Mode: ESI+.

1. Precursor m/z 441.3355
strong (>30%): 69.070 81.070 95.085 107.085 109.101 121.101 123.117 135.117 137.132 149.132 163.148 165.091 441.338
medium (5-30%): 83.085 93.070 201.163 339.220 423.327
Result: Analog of Alpha-Boswellic acid (CC1(C)CCC2(C)CCC3(C)C(=CCC4C5(C)CCC(O)C(C)(C(=O)O)C5CCC43C)C2C1); mass difference -16.0313, -CH4. Likely C29H44O3, observed as [M+H]+. The link is tentative. tR 489 s.
Peaks:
- m/z 69.070 C5H9+
- m/z 81.070 C6H9+
- m/z 83.085 C6H11+
- m/z 93.070 C7H9+
- m/z 95.085 C7H11+
- m/z 107.085 C8H11+
- m/z 109.101 C8H13+
- m/z 121.101 C9H13+
- m/z 123.117 C9H15+
- m/z 135.117 C10H15+
- m/z 137.132 C10H17+
- m/z 149.132 C11H17+
- m/z 163.148 C12H19+
- m/z 201.163 C15H21+
- m/z 441.338 precursor

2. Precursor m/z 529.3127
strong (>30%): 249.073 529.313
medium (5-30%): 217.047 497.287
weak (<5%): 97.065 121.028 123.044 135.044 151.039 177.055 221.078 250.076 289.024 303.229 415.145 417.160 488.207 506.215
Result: Ion C29H46NaO7+, likely [M+Na]+ of C29H46O7; structure open. Confidence 0.97. tR 491 s.
Peaks:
- m/z 151.039 C8H7O3+
- m/z 217.047 C10H10NaO4+
- m/z 221.078 C10H14NaO4+
- m/z 249.073 C11H14NaO5+
- m/z 303.229 C18H32NaO2+
- m/z 497.287 C28H42NaO6+ loss of CH4O
- m/z 529.313 precursor

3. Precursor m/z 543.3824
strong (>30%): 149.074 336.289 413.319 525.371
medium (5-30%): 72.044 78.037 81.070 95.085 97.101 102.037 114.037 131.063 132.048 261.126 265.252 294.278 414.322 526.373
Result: Ion C29H55N2O5S+, likely [M+H]+ of C29H54N2O5S; structure open. Confidence 0.93. tR 494 s.
Peaks:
- m/z 72.044 C3H6NO+
- m/z 78.037 C2H8NS+
- m/z 81.070 C6H9+
- m/z 95.085 C7H11+
- m/z 97.101 C7H13+
- m/z 102.037 C4H8NS+
- m/z 114.037 C5H8NS+
- m/z 131.063 C5H11N2S+
- m/z 132.048 C5H10NOS+
- m/z 149.074 C5H13N2OS+
- m/z 265.252 C18H33O+
- m/z 294.278 C19H36NO+
- m/z 336.289 C21H38NO2+
- m/z 413.319 C23H45N2O2S+
- m/z 525.371 C29H53N2O4S+ loss of H2O
Candidates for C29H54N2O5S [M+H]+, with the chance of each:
- CCCCCCCCC=CCCCCCCCC(=O)SCCNC(=O)CCNC(=O)C(O)C(C)(C)CO (in silico), p=0.11
- something else, p=0.89

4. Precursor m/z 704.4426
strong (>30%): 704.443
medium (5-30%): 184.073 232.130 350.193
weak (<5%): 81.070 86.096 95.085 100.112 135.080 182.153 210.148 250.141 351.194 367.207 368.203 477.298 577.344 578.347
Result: Formula C36H63N3O9 ([M+Na]+), rings plus double bonds: 7. No structure assigned. tR 500 s.
Peaks:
- m/z 81.070 C6H9+
- m/z 86.096 C5H12N+
- m/z 95.085 C7H11+
- m/z 100.112 C6H14N+
- m/z 135.080 C9H11O+
- m/z 182.153 C11H20NO+
- m/z 184.073 C10H11NNaO+
- m/z 210.148 C12H20NO2+
- m/z 232.130 C12H19NNaO2+
- m/z 250.141 C12H21NNaO3+
- m/z 368.203 C17H31NNaO6+
- m/z 577.344 C29H50N2NaO8+
- m/z 704.443 precursor

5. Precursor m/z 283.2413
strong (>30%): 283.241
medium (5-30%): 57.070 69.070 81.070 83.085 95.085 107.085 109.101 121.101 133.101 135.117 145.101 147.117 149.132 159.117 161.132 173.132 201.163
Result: The ion is C21H31+. Confidence 0.95. tR 508 s.
Peaks:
- m/z 57.070 C4H9+
- m/z 69.070 C5H9+
- m/z 81.070 C6H9+
- m/z 83.085 C6H11+
- m/z 95.085 C7H11+
- m/z 107.085 C8H11+
- m/z 109.101 C8H13+
- m/z 121.101 C9H13+
- m/z 133.101 C10H13+
- m/z 135.117 C10H15+
- m/z 145.101 C11H13+
- m/z 147.117 C11H15+
- m/z 149.132 C11H17+
- m/z 159.117 C12H15+
- m/z 161.132 C12H17+
- m/z 173.132 C13H17+
- m/z 201.163 C15H21+ loss of C6H10
- m/z 283.241 precursor
Candidates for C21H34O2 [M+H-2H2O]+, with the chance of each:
- C=CC1CCC2C3C(O)CC4CC(O)CCC4(C)C3CCC12C, p=0.10
- C=CC1CCC2C3CCC4CC(O)CCC4(C)C3CC(O)C12C, p=0.09
- something else, p=0.81

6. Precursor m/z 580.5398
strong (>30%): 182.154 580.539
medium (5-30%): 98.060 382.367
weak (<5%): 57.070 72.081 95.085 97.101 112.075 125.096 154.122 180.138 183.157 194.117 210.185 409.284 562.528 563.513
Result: Level 4: C35H69N3O3 | [M+H]+. tR 508 s.
Peaks:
- m/z 98.060 C5H8NO+
- m/z 182.154 C11H20NO+
- m/z 382.367 C24H48NO2+
- m/z 580.539 precursor

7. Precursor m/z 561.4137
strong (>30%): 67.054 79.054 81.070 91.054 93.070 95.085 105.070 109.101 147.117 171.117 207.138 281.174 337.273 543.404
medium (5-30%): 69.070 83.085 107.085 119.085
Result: The ion is C34H57O6+. Confidence 0.98. tR 552 s.
Peaks:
- m/z 67.054 C5H7+
- m/z 69.070 C5H9+
- m/z 79.054 C6H7+
- m/z 81.070 C6H9+
- m/z 83.085 C6H11+
- m/z 91.054 C7H7+
- m/z 93.070 C7H9+
- m/z 95.085 C7H11+
- m/z 105.070 C8H9+
- m/z 107.085 C8H11+
- m/z 109.101 C8H13+
- m/z 119.085 C9H11+
- m/z 147.117 C11H15+
- m/z 171.117 C13H15+
- m/z 207.138 C13H19O2+
- m/z 281.174 C16H25O4+
- m/z 337.273 C21H37O3+
- m/z 543.404 C34H55O5+ loss of H2O

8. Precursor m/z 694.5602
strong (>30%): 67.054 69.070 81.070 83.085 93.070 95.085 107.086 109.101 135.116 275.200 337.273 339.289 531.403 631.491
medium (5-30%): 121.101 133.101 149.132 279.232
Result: C41H76NO7+ fits the precursor and fragments; [M+H]+ of C41H75NO7. Structure not assigned. tR 572 s.
Peaks:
- m/z 67.054 C5H7+
- m/z 69.070 C5H9+
- m/z 81.070 C6H9+
- m/z 83.085 C6H11+
- m/z 93.070 C7H9+
- m/z 95.085 C7H11+
- m/z 107.086 C8H11+
- m/z 109.101 C8H13+
- m/z 121.101 C9H13+
- m/z 133.101 C10H13+
- m/z 135.116 C10H15+
- m/z 149.132 C11H17+
- m/z 275.200 C18H27O2+
- m/z 279.232 C18H31O2+
- m/z 337.273 C21H37O3+
- m/z 339.289 C21H39O3+
- m/z 631.491 C39H67O6+ loss of C2H9NO

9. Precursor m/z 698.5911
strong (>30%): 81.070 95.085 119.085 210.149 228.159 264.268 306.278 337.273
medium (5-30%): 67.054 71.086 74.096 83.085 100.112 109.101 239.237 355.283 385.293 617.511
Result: Formula only (level 4): C41H79NO7, [M+H]+. tR 588 s.
Peaks:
- m/z 67.054 C5H7+
- m/z 71.086 C5H11+
- m/z 74.096 C4H12N+
- m/z 81.070 C6H9+
- m/z 83.085 C6H11+
- m/z 95.085 C7H11+
- m/z 100.112 C6H14N+
- m/z 109.101 C8H13+
- m/z 119.085 C9H11+
- m/z 210.149 C12H20NO2+
- m/z 228.159 C12H22NO3+
- m/z 239.237 C16H31O+
- m/z 264.268 C18H34N+
- m/z 306.278 C20H36NO+
- m/z 337.273 C21H37O3+
- m/z 355.283 C21H39O4+
- m/z 385.293 C22H41O5+
- m/z 617.511 C39H69O5+ loss of C2H11NO2

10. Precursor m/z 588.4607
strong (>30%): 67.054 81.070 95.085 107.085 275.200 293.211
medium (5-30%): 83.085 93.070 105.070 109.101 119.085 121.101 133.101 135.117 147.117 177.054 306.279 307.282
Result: Best ion formula, uncertain: C36H62NO5+. Confidence 0.59. tR 592 s.
Peaks:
- m/z 67.054 C5H7+
- m/z 81.070 C6H9+
- m/z 83.085 C6H11+
- m/z 93.070 C7H9+
- m/z 95.085 C7H11+
- m/z 105.070 C8H9+
- m/z 107.085 C8H11+
- m/z 109.101 C8H13+
- m/z 119.085 C9H11+
- m/z 121.101 C9H13+
- m/z 133.101 C10H13+
- m/z 135.117 C10H15+
- m/z 147.117 C11H15+
- m/z 177.054 C10H9O3+
- m/z 275.200 C18H27O2+
- m/z 293.211 C18H29O3+
- m/z 306.279 C20H36NO+

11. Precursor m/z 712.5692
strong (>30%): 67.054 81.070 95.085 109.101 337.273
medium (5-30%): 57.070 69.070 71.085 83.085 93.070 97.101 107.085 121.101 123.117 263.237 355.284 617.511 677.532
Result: Ion C41H78NO8+, likely [M+NH4]+ of C41H74O8; structure open. Confidence 0.93. tR 597 s.
Peaks:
- m/z 57.070 C4H9+
- m/z 67.054 C5H7+
- m/z 69.070 C5H9+
- m/z 71.085 C5H11+
- m/z 81.070 C6H9+
- m/z 83.085 C6H11+
- m/z 93.070 C7H9+
- m/z 95.085 C7H11+
- m/z 97.101 C7H13+
- m/z 107.085 C8H11+
- m/z 109.101 C8H13+
- m/z 121.101 C9H13+
- m/z 123.117 C9H15+
- m/z 263.237 C18H31O+
- m/z 337.273 C21H37O3+
- m/z 355.284 C21H39O4+
- m/z 617.511 C39H69O5+ loss of C2H9NO3
- m/z 677.532 C41H73O7+ loss of H2O + NH3

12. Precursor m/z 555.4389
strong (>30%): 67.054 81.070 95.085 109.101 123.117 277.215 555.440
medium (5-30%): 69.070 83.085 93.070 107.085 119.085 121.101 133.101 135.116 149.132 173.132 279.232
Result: Best ion formula, uncertain: C36H59O4+. This ion alone may not settle the call. Confidence 0.63. tR 598 s.
Peaks:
- m/z 67.054 C5H7+
- m/z 69.070 C5H9+
- m/z 81.070 C6H9+
- m/z 83.085 C6H11+
- m/z 93.070 C7H9+
- m/z 95.085 C7H11+
- m/z 107.085 C8H11+
- m/z 109.101 C8H13+
- m/z 119.085 C9H11+
- m/z 121.101 C9H13+
- m/z 123.117 C9H15+
- m/z 133.101 C10H13+
- m/z 135.116 C10H15+
- m/z 149.132 C11H17+
- m/z 173.132 C13H17+
- m/z 277.215 C18H29O2+
- m/z 279.232 C18H31O2+
- m/z 555.440 precursor

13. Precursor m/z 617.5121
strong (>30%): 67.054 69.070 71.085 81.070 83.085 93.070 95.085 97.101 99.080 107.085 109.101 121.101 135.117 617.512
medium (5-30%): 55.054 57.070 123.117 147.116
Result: Best ion formula, uncertain: C39H69O5+. Confidence 0.70. tR 636 s.
Peaks:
- m/z 55.054 C4H7+
- m/z 57.070 C4H9+
- m/z 67.054 C5H7+
- m/z 69.070 C5H9+
- m/z 71.085 C5H11+
- m/z 81.070 C6H9+
- m/z 83.085 C6H11+
- m/z 93.070 C7H9+
- m/z 95.085 C7H11+
- m/z 97.101 C7H13+
- m/z 99.080 C6H11O+
- m/z 107.085 C8H11+
- m/z 109.101 C8H13+
- m/z 121.101 C9H13+
- m/z 123.117 C9H15+
- m/z 135.117 C10H15+
- m/z 147.116 C11H15+
- m/z 617.512 precursor

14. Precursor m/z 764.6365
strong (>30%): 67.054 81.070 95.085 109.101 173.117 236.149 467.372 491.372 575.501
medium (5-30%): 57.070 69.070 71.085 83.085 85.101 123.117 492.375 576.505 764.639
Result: Lipid: DGTS 36:2 (C46H85NO7, [M+H]+). tR 660 s.
Peaks:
- m/z 57.070 C4H9+
- m/z 67.054 C5H7+
- m/z 69.070 C5H9+
- m/z 71.085 C5H11+
- m/z 81.070 C6H9+
- m/z 83.085 C6H11+
- m/z 85.101 C6H13+
- m/z 95.085 C7H11+
- m/z 109.101 C8H13+
- m/z 123.117 C9H15+
- m/z 173.117 C9H17O3+
- m/z 236.149 C10H22NO5+
- m/z 467.372 C28H51O5+
- m/z 491.372 C30H51O5+
- m/z 575.501 C37H67O4+
- m/z 764.639 precursor

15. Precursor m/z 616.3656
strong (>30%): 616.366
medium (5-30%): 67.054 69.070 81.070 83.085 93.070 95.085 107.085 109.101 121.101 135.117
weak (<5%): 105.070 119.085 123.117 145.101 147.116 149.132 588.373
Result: Ion C30H51N5NaO7+, likely [M+Na]+ of C30H51N5O7; structure open. Class: Peptidomimetics. This ion alone may not settle the call. Confidence 0.93. tR 671 s.
Peaks:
- m/z 67.054 C5H7+
- m/z 69.070 C5H9+
- m/z 81.070 C6H9+
- m/z 83.085 C6H11+
- m/z 93.070 C7H9+
- m/z 95.085 C7H11+
- m/z 105.070 C8H9+
- m/z 107.085 C8H11+
- m/z 109.101 C8H13+
- m/z 119.085 C9H11+
- m/z 121.101 C9H13+
- m/z 123.117 C9H15+
- m/z 135.117 C10H15+
- m/z 145.101 C11H13+
- m/z 147.116 C11H15+
- m/z 149.132 C11H17+
- m/z 588.373 C29H51N5NaO6+ loss of CO
- m/z 616.366 precursor

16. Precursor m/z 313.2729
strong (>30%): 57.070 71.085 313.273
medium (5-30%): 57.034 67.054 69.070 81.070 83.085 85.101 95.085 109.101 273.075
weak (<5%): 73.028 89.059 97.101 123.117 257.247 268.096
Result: Lipid MG 16:0 (C19H38O4, [M+H-H2O]+); chains and positions are not fixed. Confidence 0.91. tR 699 s.
Peaks:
- m/z 57.034 C3H5O+
- m/z 57.070 C4H9+
- m/z 67.054 C5H7+
- m/z 69.070 C5H9+
- m/z 71.085 C5H11+
- m/z 73.028 C3H5O2+
- m/z 81.070 C6H9+
- m/z 83.085 C6H11+
- m/z 85.101 C6H13+
- m/z 95.085 C7H11+
- m/z 97.101 C7H13+
- m/z 109.101 C8H13+
- m/z 123.117 C9H15+
- m/z 257.247 C16H33O2+ loss of C3H4O
- m/z 313.273 precursor

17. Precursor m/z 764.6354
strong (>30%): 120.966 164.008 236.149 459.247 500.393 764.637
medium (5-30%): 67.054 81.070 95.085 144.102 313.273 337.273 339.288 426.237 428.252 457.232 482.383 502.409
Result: [M+H]+ of DGTS 36:2, C46H85NO7 (rule-based lipid annotation). tR 722 s.
Peaks:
- m/z 67.054 C5H7+
- m/z 81.070 C6H9+
- m/z 95.085 C7H11+
- m/z 144.102 C7H14NO2+
- m/z 236.149 C10H22NO5+
- m/z 313.273 C19H37O3+
- m/z 337.273 C21H37O3+
- m/z 339.288 C21H39O3+
- m/z 482.383 C28H52NO5+
- m/z 500.393 C28H54NO6+
- m/z 502.409 C28H56NO6+
- m/z 764.637 precursor

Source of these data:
Organism: Alternaria
Mass spectrometer: Q Exactive
Method: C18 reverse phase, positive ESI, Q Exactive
Extract: ethyl acetate
Time: 3 weeks
Material: fungal culture extract
Dataset: Chemical and Genetic Fungal Diversity
Repository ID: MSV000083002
